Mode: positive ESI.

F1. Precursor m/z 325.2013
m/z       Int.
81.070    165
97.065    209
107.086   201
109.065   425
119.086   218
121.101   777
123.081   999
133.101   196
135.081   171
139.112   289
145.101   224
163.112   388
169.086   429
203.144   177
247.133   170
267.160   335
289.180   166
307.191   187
The ion is C18H29O5+. (p = 0.99). Elutes at 462 s.

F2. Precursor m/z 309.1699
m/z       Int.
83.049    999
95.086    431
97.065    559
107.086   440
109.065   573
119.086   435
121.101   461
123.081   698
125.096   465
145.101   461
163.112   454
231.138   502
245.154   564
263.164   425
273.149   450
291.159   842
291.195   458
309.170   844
The ion is C17H25O5+. (p = 0.99). Elutes at 463 s.

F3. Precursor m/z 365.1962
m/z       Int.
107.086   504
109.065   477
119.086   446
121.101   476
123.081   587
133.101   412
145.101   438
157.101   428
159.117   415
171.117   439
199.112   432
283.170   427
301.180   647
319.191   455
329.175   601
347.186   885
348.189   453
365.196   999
The ion is C20H29O6+. (p = 1.00). Elutes at 461 s.

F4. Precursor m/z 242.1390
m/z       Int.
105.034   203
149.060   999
The ion is C12H20NO4+. Likely class: Benzene and substituted derivatives. (p = 1.00). Elutes at 458 s.

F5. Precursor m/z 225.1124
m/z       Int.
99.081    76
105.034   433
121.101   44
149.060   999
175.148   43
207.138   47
The ion is C12H17O4+. Likely class: Benzene and substituted derivatives. (p = 1.00). Elutes at 464 s.

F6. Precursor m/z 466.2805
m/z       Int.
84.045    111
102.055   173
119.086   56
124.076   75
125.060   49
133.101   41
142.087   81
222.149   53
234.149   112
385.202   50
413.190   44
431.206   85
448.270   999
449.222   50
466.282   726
The ion is C25H40NO7+. (p = 1.00). Elutes at 459 s.

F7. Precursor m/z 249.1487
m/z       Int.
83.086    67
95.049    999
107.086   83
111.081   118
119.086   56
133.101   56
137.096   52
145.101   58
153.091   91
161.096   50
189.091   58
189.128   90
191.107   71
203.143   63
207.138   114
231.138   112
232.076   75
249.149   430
The ion is C15H21O3+. (p = 1.00). Elutes at 467 s.

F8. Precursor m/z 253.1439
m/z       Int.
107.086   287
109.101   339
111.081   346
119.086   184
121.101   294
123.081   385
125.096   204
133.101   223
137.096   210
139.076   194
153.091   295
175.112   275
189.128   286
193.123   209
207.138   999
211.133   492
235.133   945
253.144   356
The ion is C14H21O4+. (p = 1.00). Elutes at 457 s.

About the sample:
Source given for the study: environmental samples
Acquired on: Q Exactive
Study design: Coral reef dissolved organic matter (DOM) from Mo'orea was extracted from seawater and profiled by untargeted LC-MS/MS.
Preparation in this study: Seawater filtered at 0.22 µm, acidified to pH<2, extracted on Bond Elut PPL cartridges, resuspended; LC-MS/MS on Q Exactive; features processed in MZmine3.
Material: seawater DOM (PPL extract)
Method: Q Exactive LC-MS/MS, PPL extract
Setting: coral reef, Mo'orea
Project: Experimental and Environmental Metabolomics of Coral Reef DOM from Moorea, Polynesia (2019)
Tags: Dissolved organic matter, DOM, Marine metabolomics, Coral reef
